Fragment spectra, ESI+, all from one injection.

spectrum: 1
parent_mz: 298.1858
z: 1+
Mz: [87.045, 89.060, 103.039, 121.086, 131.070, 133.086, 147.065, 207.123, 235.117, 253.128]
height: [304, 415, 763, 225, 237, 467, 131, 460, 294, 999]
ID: Likely formula C12H24O7 ([M+NH4]+, ion C12H28NO7+). tR 143 s.
Annotated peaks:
  87.045: C4H7O2+
  89.060: C4H9O2+
  103.039: C4H7O3+ (C8H21NO4 lost)
  121.086: C5H13O3+ (C7H15NO4 lost)
  131.070: C6H11O3+ (C6H17NO4 lost)
  133.086: C6H13O3+ (C6H15NO4 lost)
  147.065: C6H11O4+ (C6H17NO3 lost)
  207.123: C9H19O5+ (C3H9NO2 lost)
  235.117: C10H19O6+ (C2H9NO lost)
  253.128: C10H21O7+ (C2H7N lost)
Structure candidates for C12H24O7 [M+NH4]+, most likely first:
  CCOC(=O)COCCOCCOCCOCCO: 48%
  not listed: 52%

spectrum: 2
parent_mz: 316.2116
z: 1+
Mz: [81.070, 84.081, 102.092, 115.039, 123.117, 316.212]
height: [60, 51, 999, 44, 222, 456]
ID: Likely formula C16H29NO5 ([M+H]+, ion C16H30NO5+). Class: Fatty Acyls. tR 195 s.
Annotated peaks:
  81.070: C6H9+
  84.081: C5H10N+
  102.092: C5H12NO+
  115.039: C5H7O3+
  123.117: C9H15+ (C7H15NO5 lost)
  316.212: precursor
Structure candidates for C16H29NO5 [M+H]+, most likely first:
  COC(=O)CCC(=O)OCCN1C(C)(C)CC(O)CC1(C)C: 11%
  CC1(C)CC(OC(=O)CCCC(=O)O)CC(C)(C)N1CCO (in silico): 3%
  COC(=O)CCC(=O)OC1CC(C)(C)N(CCO)C(C)(C)C1 (in silico): 3%
  not listed: 83%

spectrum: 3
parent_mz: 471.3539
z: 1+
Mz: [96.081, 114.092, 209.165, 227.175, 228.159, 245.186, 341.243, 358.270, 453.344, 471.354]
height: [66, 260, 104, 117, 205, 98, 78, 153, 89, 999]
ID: The ion is C24H47N4O5+. tR 236 s.
Annotated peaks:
  96.081: C6H10N+
  114.092: C6H12NO+
  209.165: C12H21N2O+
  227.175: C12H23N2O2+
  228.159: C12H22NO3+
  245.186: C12H25N2O3+
  358.270: C18H36N3O4+ (C6H11NO lost)
  471.354: precursor

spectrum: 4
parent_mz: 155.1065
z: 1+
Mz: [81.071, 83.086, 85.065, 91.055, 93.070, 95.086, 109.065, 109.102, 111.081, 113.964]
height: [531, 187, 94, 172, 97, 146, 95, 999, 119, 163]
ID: The ion is C9H15O2+. Possibly formed in the source. tR 245 s.
Annotated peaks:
  81.071: C6H9+ (C3H6O2 lost)
  83.086: C6H11+ (C3H4O2 lost)
  85.065: C5H9O+ (C4H6O lost)
  91.055: C7H7+ (C2H8O2 lost)
  93.070: C7H9+ (C2H6O2 lost)
  95.086: C7H11+ (C2H4O2 lost)
  109.065: C7H9O+ (C2H6O lost)
  109.102: C8H13+ (CH2O2 lost)
  111.081: C7H11O+ (C2H4O lost)

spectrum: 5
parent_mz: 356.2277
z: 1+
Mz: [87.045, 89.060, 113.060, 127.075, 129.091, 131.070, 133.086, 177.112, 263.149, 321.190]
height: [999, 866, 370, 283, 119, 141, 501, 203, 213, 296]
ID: Likely formula C15H30O8 ([M+NH4]+, ion C15H34NO8+). tR 249 s.
Annotated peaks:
  87.045: C4H7O2+
  89.060: C4H9O2+
  113.060: C6H9O2+
  127.075: C7H11O2+
  129.091: C7H13O2+
  131.070: C6H11O3+
  133.086: C6H13O3+
  177.112: C8H17O4+ (C7H17NO4 lost)
  263.149: C12H23O6+ (C3H11NO2 lost)

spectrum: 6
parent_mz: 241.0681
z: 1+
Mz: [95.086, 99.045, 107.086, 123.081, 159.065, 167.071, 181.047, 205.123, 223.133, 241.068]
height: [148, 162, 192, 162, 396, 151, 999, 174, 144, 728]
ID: Likely formula C9H14O6 ([M+Na]+, ion C9H14NaO6+). tR 289 s.
Annotated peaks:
  95.086: C7H11+ (C2H3NaO6 lost)
  99.045: C5H7O2+ (C4H7NaO4 lost)
  123.081: C8H11O+ (CH3NaO5 lost)
  159.065: C7H11O4+ (C2H3NaO2 lost)
  167.071: C9H11O3+ (H3NaO3 lost)
  181.047: C7H10NaO4+ (C2H4O2 lost)
  241.068: precursor
Structure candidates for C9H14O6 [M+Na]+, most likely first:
  triacetin, CC(=O)OCC(COC(C)=O)OC(C)=O: 16%
  not listed: 84%

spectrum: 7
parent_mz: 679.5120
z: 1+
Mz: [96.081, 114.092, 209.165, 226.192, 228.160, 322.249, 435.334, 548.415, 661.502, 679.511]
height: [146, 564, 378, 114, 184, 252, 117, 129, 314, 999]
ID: The ion is C36H67N6O6+. tR 311 s.
Annotated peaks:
  96.081: C6H10N+
  114.092: C6H12NO+
  209.165: C12H21N2O+
  226.192: C12H24N3O+
  228.160: C12H22NO3+
  322.249: C18H32N3O2+
  435.334: C24H43N4O3+
  661.502: C36H65N6O5+ (H2O lost)
  679.511: precursor

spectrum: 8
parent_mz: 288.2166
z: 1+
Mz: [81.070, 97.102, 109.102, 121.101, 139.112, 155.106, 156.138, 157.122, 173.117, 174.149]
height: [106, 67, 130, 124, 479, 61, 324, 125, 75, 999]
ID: The ion is C15H30NO4+. tR 375 s.
Annotated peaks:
  81.070: C6H9+
  97.102: C7H13+ (C8H17NO4 lost)
  109.102: C8H13+ (C7H17NO4 lost)
  121.101: C9H13+ (C6H17NO4 lost)
  139.112: C9H15O+ (C6H15NO3 lost)
  155.106: C9H15O2+ (C6H15NO2 lost)
  156.138: C9H18NO+ (C6H12O3 lost)
  157.122: C9H17O2+ (C6H13NO2 lost)
  173.117: C9H17O3+ (C6H13NO lost)
  174.149: C9H20NO2+ (C6H10O2 lost)

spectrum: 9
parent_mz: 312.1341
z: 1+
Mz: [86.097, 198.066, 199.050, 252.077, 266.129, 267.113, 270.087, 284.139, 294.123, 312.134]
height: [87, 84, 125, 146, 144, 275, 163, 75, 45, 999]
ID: Imazaquin, CC(C)C1(C)NC(c2nc3ccccc3cc2C(=O)O)=NC1=O; C17H17N3O3, [M+H]+. No standard was run. tR 401 s.
Annotated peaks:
  86.097: C5H12N+
  198.066: C11H8N3O+ (C6H10O2 lost)
  199.050: C11H7N2O2+ (C6H11NO lost)
  252.077: C14H10N3O2+ (C3H8O lost)
  266.129: C16H16N3O+ (CH2O2 lost)
  267.113: C16H15N2O2+ (CH3NO lost)
  270.087: C14H12N3O3+ (C3H6 lost)
  312.134: precursor
Structure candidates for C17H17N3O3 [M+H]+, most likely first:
  Imazaquin, CC(C)C1(C)NC(c2nc3ccccc3cc2C(=O)O)=NC1=O: 97%
  not listed: 3%

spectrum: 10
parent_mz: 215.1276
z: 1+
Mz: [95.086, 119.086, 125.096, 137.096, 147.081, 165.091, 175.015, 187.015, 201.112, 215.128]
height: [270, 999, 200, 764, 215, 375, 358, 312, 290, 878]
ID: Likely formula C11H18O4 ([M+H]+, ion C11H19O4+). tR 414 s.
Annotated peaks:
  95.086: C7H11+ (C4H8O4 lost)
  119.086: C9H11+ (C2H8O4 lost)
  125.096: C8H13O+ (C3H6O3 lost)
  137.096: C9H13O+ (C2H6O3 lost)
  147.081: C10H11O+ (CH8O3 lost)
  165.091: C10H13O2+ (CH6O2 lost)
  201.112: C10H17O4+ (CH2 lost)
  215.128: precursor

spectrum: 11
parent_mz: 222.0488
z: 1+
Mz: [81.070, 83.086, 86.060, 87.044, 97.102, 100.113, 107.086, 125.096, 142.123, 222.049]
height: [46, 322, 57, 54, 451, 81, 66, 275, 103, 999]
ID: Likely formula C8H16BrNO ([M+H]+, ion C8H17BrNO+). tR 417 s.
Annotated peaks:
  81.070: C6H9+ (C2H8BrNO lost)
  83.086: C6H11+ (C2H6BrNO lost)
  86.060: C4H8NO+ (C4H9Br lost)
  97.102: C7H13+ (CH4BrNO lost)
  100.113: C6H14N+ (C2H3BrO lost)
  107.086: C8H11+ (H6BrNO lost)
  142.123: C8H16NO+ (HBr lost)
  222.049: precursor
Structure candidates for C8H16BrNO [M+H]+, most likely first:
  8-bromooctanamide, NC(=O)CCCCCCCBr: 50%
  not listed: 50%

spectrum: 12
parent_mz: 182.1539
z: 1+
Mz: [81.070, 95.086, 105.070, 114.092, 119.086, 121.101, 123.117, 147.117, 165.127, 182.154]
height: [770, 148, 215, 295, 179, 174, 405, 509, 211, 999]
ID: The ion is C11H20NO+. tR 426 s.
Annotated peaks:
  81.070: C6H9+ (C5H11NO lost)
  95.086: C7H11+ (C4H9NO lost)
  105.070: C8H9+ (C3H11NO lost)
  114.092: C6H12NO+ (C5H8 lost)
  119.086: C9H11+ (C2H9NO lost)
  121.101: C9H13+ (C2H7NO lost)
  123.117: C9H15+ (C2H5NO lost)
  147.117: C11H15+ (H2O + NH3 lost)
  165.127: C11H17O+ (NH3 lost)
  182.154: precursor

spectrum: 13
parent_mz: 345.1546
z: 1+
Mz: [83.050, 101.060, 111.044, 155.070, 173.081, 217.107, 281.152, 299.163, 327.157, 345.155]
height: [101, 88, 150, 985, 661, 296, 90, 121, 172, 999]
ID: The ion is C16H25O8+. tR 445 s.
Annotated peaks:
  83.050: C5H7O+
  101.060: C5H9O2+
  111.044: C6H7O2+
  155.070: C8H11O3+ (C8H14O5 lost)
  173.081: C8H13O4+ (C8H12O4 lost)
  345.155: precursor

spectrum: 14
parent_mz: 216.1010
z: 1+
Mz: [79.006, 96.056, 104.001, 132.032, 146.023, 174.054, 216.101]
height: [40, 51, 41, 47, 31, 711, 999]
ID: Putatively Atrazine (C8H14ClN5, [M+H]+): CCNc1nc(Cl)nc(NC(C)C)n1 Stereochemistry is not determined. tR 454 s.
Annotated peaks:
  96.056: C4H6N3+ (C4H9ClN2 lost)
  132.032: C4H7ClN3+ (C4H8N2 lost)
  174.054: C5H9ClN5+ (C3H6 lost)
  216.101: precursor

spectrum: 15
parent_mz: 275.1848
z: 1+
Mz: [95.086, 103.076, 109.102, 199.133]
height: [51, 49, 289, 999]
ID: Likely formula C14H26O5 ([M+H]+, ion C14H27O5+). tR 471 s.
Annotated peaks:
  95.086: C7H11+ (C7H16O5 lost)
  103.076: C5H11O2+ (C9H16O3 lost)
  109.102: C8H13+ (C6H14O5 lost)
  199.133: C11H19O3+ (C3H8O2 lost)

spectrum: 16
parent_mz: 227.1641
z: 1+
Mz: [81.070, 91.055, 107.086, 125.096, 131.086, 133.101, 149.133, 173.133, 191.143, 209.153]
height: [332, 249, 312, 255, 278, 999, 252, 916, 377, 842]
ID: The ion is C13H23O3+. tR 483 s.
Annotated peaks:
  81.070: C6H9+ (C7H14O3 lost)
  91.055: C7H7+ (C6H16O3 lost)
  107.086: C8H11+ (C5H12O3 lost)
  125.096: C8H13O+ (C5H10O2 lost)
  131.086: C10H11+ (C3H12O3 lost)
  133.101: C10H13+ (C3H10O3 lost)
  149.133: C11H17+ (C2H6O3 lost)
  173.133: C13H17+ (3 H2O lost)
  191.143: C13H19O+ (2 H2O lost)
  209.153: C13H21O2+ (H2O lost)

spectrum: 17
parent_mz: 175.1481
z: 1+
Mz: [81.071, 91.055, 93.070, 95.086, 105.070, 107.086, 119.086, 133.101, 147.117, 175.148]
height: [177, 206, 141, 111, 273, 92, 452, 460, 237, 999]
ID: The ion is C13H19+. Possibly formed in the source. tR 485 s.
Annotated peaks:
  81.071: C6H9+ (C7H10 lost)
  91.055: C7H7+ (C6H12 lost)
  93.070: C7H9+ (C6H10 lost)
  95.086: C7H11+ (C6H8 lost)
  105.070: C8H9+ (C5H10 lost)
  107.086: C8H11+ (C5H8 lost)
  119.086: C9H11+ (C4H8 lost)
  133.101: C10H13+ (C3H6 lost)
  147.117: C11H15+ (C2H4 lost)
  175.148: precursor

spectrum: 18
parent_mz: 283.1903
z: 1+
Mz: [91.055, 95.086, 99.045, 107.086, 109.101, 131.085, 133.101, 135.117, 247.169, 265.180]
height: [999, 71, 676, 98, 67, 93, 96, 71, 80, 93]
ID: Likely formula C16H26O4 ([M+H]+, ion C16H27O4+). tR 493 s.
Annotated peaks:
  91.055: C7H7+ (C9H20O4 lost)
  95.086: C7H11+ (C9H16O4 lost)
  99.045: C5H7O2+ (C11H20O2 lost)
  107.086: C8H11+ (C8H16O4 lost)
  109.101: C8H13+ (C8H14O4 lost)
  131.085: C10H11+ (C6H16O4 lost)
  133.101: C10H13+ (C6H14O4 lost)
  135.117: C10H15+ (C6H12O4 lost)
  247.169: C16H23O2+ (2 H2O lost)
  265.180: C16H25O3+ (H2O lost)

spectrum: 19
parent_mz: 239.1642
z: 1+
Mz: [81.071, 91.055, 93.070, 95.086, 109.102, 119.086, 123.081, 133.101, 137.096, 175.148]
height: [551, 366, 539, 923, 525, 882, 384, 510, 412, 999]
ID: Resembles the [M+H-H2O]+ spectrum of Brassylic acid (O=C(O)CCCCCCCCCCCC(=O)O, m/z 227.1642); the precursor differs by +C. That gives C14H23O3+. The scaffold is a hypothesis. tR 510 s.
Annotated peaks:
  81.071: C6H9+ (C8H14O3 lost)
  91.055: C7H7+ (C7H16O3 lost)
  93.070: C7H9+ (C7H14O3 lost)
  95.086: C7H11+ (C7H12O3 lost)
  109.102: C8H13+ (C6H10O3 lost)
  119.086: C9H11+ (C5H12O3 lost)
  123.081: C8H11O+ (C6H12O2 lost)
  133.101: C10H13+ (C4H10O3 lost)
  137.096: C9H13O+ (C5H10O2 lost)
  175.148: C13H19+ (CH2O2 + H2O lost)

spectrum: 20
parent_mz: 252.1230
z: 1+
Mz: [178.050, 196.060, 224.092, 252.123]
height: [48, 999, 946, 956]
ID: The ion is C13H18NO4+. tR 527 s.
Annotated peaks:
  178.050: C9H8NO3+ (C4H10O lost)
  196.060: C9H10NO4+ (C4H8 lost)
  224.092: C11H14NO4+ (C2H4 lost)
  252.123: precursor

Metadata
Source given for the study: environmental samples
MS platform: Q Exactive
Preparation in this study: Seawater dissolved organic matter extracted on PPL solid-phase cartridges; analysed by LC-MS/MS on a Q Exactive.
Sample metadata: extract: PPL solid phase extraction; material: seawater dissolved organic matter (PPL extract); setting: coastal survey (MBHUI)
Project: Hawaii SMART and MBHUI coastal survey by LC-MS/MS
